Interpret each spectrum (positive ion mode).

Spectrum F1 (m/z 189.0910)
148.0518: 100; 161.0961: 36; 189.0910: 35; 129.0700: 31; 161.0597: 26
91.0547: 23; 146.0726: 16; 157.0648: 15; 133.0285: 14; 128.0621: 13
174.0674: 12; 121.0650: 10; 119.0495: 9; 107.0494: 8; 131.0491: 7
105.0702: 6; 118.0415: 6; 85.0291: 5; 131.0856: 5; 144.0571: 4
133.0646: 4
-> Composition C12H13O2+; not identified further. Energy setting: 27.5.
Structure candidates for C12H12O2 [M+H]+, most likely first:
7-methoxy-5-prop-2-enyl-1-benzofuran, C=CCc1cc(OC)c2occc2c1 (20%)
7-methoxy-3-prop-2-enyl-1-benzofuran, C=CCc1coc2c(OC)cccc12 (3%)
something else (77%)
Peak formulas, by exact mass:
85.0291 C4H5O2+
91.0547 C7H7+
105.0702 C8H9+
107.0494 C7H7O+
119.0495 C8H7O+
121.0650 C8H9O+
128.0621 C10H8+•
129.0700 C10H9+
131.0491 C9H7O+
131.0856 C10H11+
133.0285 C8H5O2+
146.0726 C10H10O+•
148.0518 C9H8O2+•
157.0648 C11H9O+
161.0597 C10H9O2+
161.0961 C11H13O+
174.0674 C11H10O2+•
189.0910 C12H13O2+ precursor

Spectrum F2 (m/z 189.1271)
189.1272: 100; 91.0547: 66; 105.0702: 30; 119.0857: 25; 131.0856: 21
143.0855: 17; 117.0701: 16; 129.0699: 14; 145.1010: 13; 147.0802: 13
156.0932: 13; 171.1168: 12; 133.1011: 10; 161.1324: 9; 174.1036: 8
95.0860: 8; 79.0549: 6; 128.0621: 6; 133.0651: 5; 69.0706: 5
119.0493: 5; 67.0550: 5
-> Composition C13H17O+; not identified further. Energy setting: 27.5.
Peak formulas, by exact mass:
67.0550 C5H7+
69.0706 C5H9+
79.0549 C6H7+
91.0547 C7H7+
95.0860 C7H11+
105.0702 C8H9+
117.0701 C9H9+
119.0493 C8H7O+
119.0857 C9H11+
129.0699 C10H9+
131.0856 C10H11+
133.0651 C9H9O+
133.1011 C10H13+
143.0855 C11H11+
145.1010 C11H13+
147.0802 C10H11O+
156.0932 C12H12+•
161.1324 C12H17+
171.1168 C13H15+
174.1036 C12H14O+•
189.1272 C13H17O+ precursor

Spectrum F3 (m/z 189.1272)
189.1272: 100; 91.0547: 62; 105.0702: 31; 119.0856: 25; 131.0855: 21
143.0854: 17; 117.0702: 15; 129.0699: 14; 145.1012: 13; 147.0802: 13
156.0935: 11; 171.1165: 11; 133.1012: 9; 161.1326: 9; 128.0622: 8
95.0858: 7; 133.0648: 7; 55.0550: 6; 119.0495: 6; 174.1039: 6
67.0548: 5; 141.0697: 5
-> Composition C13H17O+; not identified further. Energy setting: 27.5.
Peak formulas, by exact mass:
55.0550 C4H7+
67.0548 C5H7+
91.0547 C7H7+
95.0858 C7H11+
105.0702 C8H9+
117.0702 C9H9+
119.0495 C8H7O+
119.0856 C9H11+
128.0622 C10H8+•
129.0699 C10H9+
131.0855 C10H11+
133.0648 C9H9O+
133.1012 C10H13+
141.0697 C11H9+
143.0854 C11H11+
145.1012 C11H13+
147.0802 C10H11O+
156.0935 C12H12+•
161.1326 C12H17+
171.1165 C13H15+
189.1272 C13H17O+ precursor

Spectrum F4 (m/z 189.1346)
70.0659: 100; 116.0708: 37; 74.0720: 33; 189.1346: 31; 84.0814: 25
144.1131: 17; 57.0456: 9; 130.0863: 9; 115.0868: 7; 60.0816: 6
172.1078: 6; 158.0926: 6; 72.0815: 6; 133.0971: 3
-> Ion C7H17N4O2+, likely [M+H]+ of C7H16N4O2; structure open. Energy setting: 27.5.
Structure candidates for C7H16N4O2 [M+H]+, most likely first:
N(5)-methyl-arginine, CN(CCCC(N)C(=O)O)C(=N)N (11%)
something else (89%)
Peak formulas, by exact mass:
57.0456 C2H5N2+
60.0816 C3H10N+
70.0659 C4H8N+
72.0815 C4H10N+
84.0814 C5H10N+
115.0868 C5H11N2O+
116.0708 C5H10NO2+
130.0863 C6H12NO2+
144.1131 C6H14N3O+
158.0926 C6H12N3O2+
172.1078 C7H14N3O2+
189.1346 C7H17N4O2+ precursor

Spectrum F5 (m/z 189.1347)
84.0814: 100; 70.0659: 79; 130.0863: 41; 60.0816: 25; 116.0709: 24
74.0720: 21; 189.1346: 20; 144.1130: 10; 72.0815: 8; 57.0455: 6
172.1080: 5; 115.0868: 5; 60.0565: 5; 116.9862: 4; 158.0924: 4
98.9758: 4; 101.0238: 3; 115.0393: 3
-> Composition C7H17N4O2+; not identified further. Energy setting: 27.5.
Peak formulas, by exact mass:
57.0455 C2H5N2+
60.0816 C3H10N+
70.0659 C4H8N+
72.0815 C4H10N+
84.0814 C5H10N+
115.0868 C5H11N2O+
116.0709 C5H10NO2+
130.0863 C6H12NO2+
144.1130 C6H14N3O+
172.1080 C7H14N3O2+
189.1346 C7H17N4O2+ precursor

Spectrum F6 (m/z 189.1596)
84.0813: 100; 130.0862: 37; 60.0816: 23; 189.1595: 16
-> [M+H]+ of Nepsilon,nepsilon,nepsilon-trimethyllysine (C9H20N2O2); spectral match. C[N+](C)(C)CCCCC(N)C(=O)[O-]. Energy setting: 27.5.
Peak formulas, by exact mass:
60.0816 C3H10N+ protonated trimethylamine
84.0813 C5H10N+
130.0862 C6H12NO2+
189.1595 C9H21N2O2+ precursor

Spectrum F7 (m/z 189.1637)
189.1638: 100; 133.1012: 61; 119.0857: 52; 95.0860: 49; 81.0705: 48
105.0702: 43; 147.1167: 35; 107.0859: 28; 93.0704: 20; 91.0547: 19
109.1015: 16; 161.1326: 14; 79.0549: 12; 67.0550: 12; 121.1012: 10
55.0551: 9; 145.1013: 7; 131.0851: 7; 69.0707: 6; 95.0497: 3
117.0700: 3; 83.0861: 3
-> Composition C14H21+; not identified further. Energy setting: 27.5.
Peak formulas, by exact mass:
55.0551 C4H7+
67.0550 C5H7+
69.0707 C5H9+
79.0549 C6H7+
81.0705 C6H9+
83.0861 C6H11+
91.0547 C7H7+
93.0704 C7H9+
95.0860 C7H11+
105.0702 C8H9+
107.0859 C8H11+
109.1015 C8H13+
117.0700 C9H9+
119.0857 C9H11+
121.1012 C9H13+
131.0851 C10H11+
133.1012 C10H13+
145.1013 C11H13+
147.1167 C11H15+
161.1326 C12H17+
189.1638 C14H21+ precursor

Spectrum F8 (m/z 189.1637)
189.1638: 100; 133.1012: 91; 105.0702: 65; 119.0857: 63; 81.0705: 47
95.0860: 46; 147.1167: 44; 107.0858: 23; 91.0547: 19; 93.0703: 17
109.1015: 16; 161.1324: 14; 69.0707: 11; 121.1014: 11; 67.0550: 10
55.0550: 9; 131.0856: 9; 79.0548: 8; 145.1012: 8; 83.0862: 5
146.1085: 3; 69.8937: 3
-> Composition C14H21+; not identified further. Energy setting: 27.5.
Peak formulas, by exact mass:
55.0550 C4H7+
67.0550 C5H7+
69.0707 C5H9+
79.0548 C6H7+
81.0705 C6H9+
83.0862 C6H11+
91.0547 C7H7+
93.0703 C7H9+
95.0860 C7H11+
105.0702 C8H9+
107.0858 C8H11+
109.1015 C8H13+
119.0857 C9H11+
121.1014 C9H13+
131.0856 C10H11+
133.1012 C10H13+
145.1012 C11H13+
147.1167 C11H15+
161.1324 C12H17+
189.1638 C14H21+ precursor

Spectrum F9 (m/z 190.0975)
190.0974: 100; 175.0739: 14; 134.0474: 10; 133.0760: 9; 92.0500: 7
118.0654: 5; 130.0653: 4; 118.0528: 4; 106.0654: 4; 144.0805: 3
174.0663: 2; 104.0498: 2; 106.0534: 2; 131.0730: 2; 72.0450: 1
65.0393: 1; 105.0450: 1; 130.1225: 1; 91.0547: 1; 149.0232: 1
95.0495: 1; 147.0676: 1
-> Ion C10H12N3O+, likely [M+H]+ of C10H11N3O; structure open. Energy setting: 27.5.
Structure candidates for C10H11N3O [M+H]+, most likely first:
COc1nc(C)n(-c2ccccc2)n1 (in silico) (13%)
COc1nc(C)nn1-c1ccccc1 (in silico) (4%)
something else (83%)
Peak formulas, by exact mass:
65.0393 C5H5+
72.0450 C3H6NO+
91.0547 C7H7+
92.0500 C6H6N+
95.0495 C6H7O+
104.0498 C7H6N+
105.0450 C6H5N2+
106.0534 C6H6N2+•
106.0654 C7H8N+
118.0528 C7H6N2+•
118.0654 C8H8N+
130.0653 C9H8N+
131.0730 C9H9N+•
133.0760 C8H9N2+
134.0474 C7H6N2O+•
174.0663 C9H8N3O+
175.0739 C9H9N3O+•
190.0974 C10H12N3O+ precursor

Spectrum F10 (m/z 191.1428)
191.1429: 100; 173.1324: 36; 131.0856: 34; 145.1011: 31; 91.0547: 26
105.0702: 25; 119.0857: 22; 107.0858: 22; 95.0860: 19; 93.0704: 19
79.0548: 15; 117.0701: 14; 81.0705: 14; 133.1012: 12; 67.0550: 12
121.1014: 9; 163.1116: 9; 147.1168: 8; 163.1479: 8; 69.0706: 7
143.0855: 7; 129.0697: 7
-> Composition C13H19O+; not identified further. Energy setting: 27.5.
Peak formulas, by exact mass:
67.0550 C5H7+
69.0706 C5H9+
79.0548 C6H7+
81.0705 C6H9+
91.0547 C7H7+
93.0704 C7H9+
95.0860 C7H11+
105.0702 C8H9+
107.0858 C8H11+
117.0701 C9H9+
119.0857 C9H11+
121.1014 C9H13+
129.0697 C10H9+
131.0856 C10H11+
133.1012 C10H13+
143.0855 C11H11+
145.1011 C11H13+
147.1168 C11H15+
163.1116 C11H15O+
163.1479 C12H19+
173.1324 C13H17+
191.1429 C13H19O+ precursor

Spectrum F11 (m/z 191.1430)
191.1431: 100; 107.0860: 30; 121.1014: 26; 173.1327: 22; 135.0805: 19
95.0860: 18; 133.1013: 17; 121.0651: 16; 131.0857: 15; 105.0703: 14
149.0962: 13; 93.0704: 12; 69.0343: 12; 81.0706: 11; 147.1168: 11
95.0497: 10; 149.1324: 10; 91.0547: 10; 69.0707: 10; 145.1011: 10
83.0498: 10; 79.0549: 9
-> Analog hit: Dihydrojasmonic Acid | CCCCCC1C(=O)CCC1CC(=O)O | [M+H-2H2O]+ | delta +14.0157 | +CH2. Ion formula C13H19O+. Most simply one more CH2 (methylated form or homolog), position undetermined. The link is tentative. Energy setting: 27.5.
Peak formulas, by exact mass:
69.0343 C4H5O+
69.0707 C5H9+
79.0549 C6H7+
81.0706 C6H9+
83.0498 C5H7O+
91.0547 C7H7+
93.0704 C7H9+
95.0497 C6H7O+
95.0860 C7H11+
105.0703 C8H9+
107.0860 C8H11+
121.0651 C8H9O+
121.1014 C9H13+
131.0857 C10H11+
133.1013 C10H13+
135.0805 C9H11O+
145.1011 C11H13+
147.1168 C11H15+
149.0962 C10H13O+
149.1324 C11H17+
173.1327 C13H17+
191.1431 C13H19O+ precursor

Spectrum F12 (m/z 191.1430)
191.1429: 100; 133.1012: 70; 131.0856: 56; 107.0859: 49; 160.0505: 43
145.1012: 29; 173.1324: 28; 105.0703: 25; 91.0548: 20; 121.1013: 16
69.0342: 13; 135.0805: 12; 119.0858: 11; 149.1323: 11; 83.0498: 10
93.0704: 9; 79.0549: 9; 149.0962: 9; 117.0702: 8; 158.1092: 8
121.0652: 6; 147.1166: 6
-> Composition C13H19O+; not identified further. Energy setting: 27.5.
Peak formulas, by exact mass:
69.0342 C4H5O+
79.0549 C6H7+
83.0498 C5H7O+
91.0548 C7H7+
93.0704 C7H9+
105.0703 C8H9+
107.0859 C8H11+
117.0702 C9H9+
119.0858 C9H11+
121.0652 C8H9O+
121.1013 C9H13+
131.0856 C10H11+
133.1012 C10H13+
135.0805 C9H11O+
145.1012 C11H13+
147.1166 C11H15+
149.0962 C10H13O+
149.1323 C11H17+
158.1092 C12H14+•
173.1324 C13H17+
191.1429 C13H19O+ precursor

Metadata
Study organism: Scutellaria barbata
Acquired on: Q Exactive
Title: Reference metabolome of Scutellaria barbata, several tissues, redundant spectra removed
